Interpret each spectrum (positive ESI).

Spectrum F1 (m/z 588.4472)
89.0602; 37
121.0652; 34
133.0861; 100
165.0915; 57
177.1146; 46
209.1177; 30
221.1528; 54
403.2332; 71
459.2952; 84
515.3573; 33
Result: The ion is C32H62NO8+. Likely class: Benzene and substituted derivatives. Elutes at 7.9 min.
Peaks:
- m/z 515.3573 C28H51O8+ (loss of C4H11N)
- m/z 459.2952 C24H43O8+ (loss of C8H19N)
- m/z 403.2332 C20H35O8+ (loss of C12H27N)
- m/z 209.1177 C12H17O3+
- m/z 121.0652 C8H9O+

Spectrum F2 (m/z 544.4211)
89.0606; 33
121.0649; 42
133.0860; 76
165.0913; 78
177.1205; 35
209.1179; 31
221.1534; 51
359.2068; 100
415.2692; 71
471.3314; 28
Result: The ion is C30H58NO7+. Likely class: Benzene and substituted derivatives. Elutes at 7.9 min.
Peaks:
- m/z 471.3314 C26H47O7+ (loss of C4H11N)
- m/z 415.2692 C22H39O7+ (loss of C8H19N)
- m/z 359.2068 C18H31O7+ (loss of C12H27N)
- m/z 209.1179 C12H17O3+
- m/z 121.0649 C8H9O+

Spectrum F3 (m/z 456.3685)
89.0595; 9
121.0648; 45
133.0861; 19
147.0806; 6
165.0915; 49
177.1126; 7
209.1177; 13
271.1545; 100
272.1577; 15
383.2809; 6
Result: Ion C26H50NO5+, likely [M+NH4]+ of C26H46O5; structure open. Likely class: Benzene and substituted derivatives. Elutes at 8.0 min.
Possible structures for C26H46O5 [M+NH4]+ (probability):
- CC(C)(C)CC(C)(C)c1ccc(OCCOCCOCCOCCOC(C)(C)C)cc1 (in silico): 13%
- none of these: 87%
Peaks:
- m/z 383.2809 C22H39O5+ (loss of C4H11N)
- m/z 271.1545 C14H23O5+ (loss of C12H27N)
- m/z 209.1177 C12H17O3+
- m/z 121.0648 C8H9O+

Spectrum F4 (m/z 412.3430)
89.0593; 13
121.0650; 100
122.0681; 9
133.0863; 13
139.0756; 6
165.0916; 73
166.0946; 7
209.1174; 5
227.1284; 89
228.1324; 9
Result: Ion C24H46NO4+, likely [M+NH4]+ of C24H42O4; structure open. Elutes at 8.0 min.
Possible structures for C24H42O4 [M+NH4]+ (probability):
- 2-[2-(2-dodecoxyethoxy)ethoxy]ethoxybenzene, CCCCCCCCCCCCOCCOCCOCCOc1ccccc1: 26%
- none of these: 74%
Peaks:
- m/z 227.1284 C12H19O4+ (loss of C12H27N)
- m/z 209.1174 C12H17O3+
- m/z 139.0756 C8H11O2+
- m/z 121.0650 C8H9O+

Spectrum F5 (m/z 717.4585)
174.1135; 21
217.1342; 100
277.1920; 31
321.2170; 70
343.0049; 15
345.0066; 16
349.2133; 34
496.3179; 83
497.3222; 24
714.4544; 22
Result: Not annotated. Elutes at 8.4 min.

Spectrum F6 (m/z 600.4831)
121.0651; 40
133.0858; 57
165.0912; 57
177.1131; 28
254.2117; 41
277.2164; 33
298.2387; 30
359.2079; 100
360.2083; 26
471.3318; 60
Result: The ion is C34H66NO7+. Likely class: Benzene and substituted derivatives. Elutes at 8.9 min.
Peaks:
- m/z 471.3318 C26H47O7+ (loss of C8H19N)
- m/z 359.2079 C18H31O7+
- m/z 298.2387 C17H32NO3+
- m/z 277.2164 C18H29O2+
- m/z 254.2117 C15H28NO2+
- m/z 121.0651 C8H9O+

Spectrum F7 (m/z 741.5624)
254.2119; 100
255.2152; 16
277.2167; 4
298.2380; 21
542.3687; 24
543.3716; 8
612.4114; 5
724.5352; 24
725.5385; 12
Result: Level 4: C40H74N6O5 | [M+Na]+. Elutes at 9.4 min.
Peaks:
- m/z 724.5352 C40H71N5NaO5+ (loss of NH3)
- m/z 612.4114 C32H55N5NaO5+ (loss of C8H19N)
- m/z 542.3687 C28H49N5NaO4+ (loss of C12H25NO)
- m/z 298.2380 C17H32NO3+
- m/z 277.2167 C18H29O2+
- m/z 254.2119 C15H28NO2+

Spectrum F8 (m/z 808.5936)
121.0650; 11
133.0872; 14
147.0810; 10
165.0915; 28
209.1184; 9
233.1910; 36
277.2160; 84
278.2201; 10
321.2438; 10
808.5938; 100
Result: Ion C46H82NO10+, likely [M+NH4]+ of C46H78O10; structure open. Elutes at 9.5 min.
Possible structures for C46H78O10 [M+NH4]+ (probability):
- CCCCCCCCc1ccc(OCCOCCOCCOCCOCCOCCOCCOCCOCCOc2ccc(CCCCCCCC)cc2)cc1: 26%
- none of these: 74%
Peaks:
- m/z 808.5938 C46H82NO10+ (precursor)
- m/z 321.2438 C20H33O3+
- m/z 277.2160 C18H29O2+
- m/z 233.1910 C16H25O+
- m/z 209.1184 C12H17O3+
- m/z 121.0650 C8H9O+

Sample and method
Acquired on: maXis
Study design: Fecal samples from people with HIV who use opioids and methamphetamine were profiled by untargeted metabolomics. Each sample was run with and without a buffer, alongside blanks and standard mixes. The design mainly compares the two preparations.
Run type: blank
Method: C18 RP-UHPLC, Bruker maXis Impact
Dataset: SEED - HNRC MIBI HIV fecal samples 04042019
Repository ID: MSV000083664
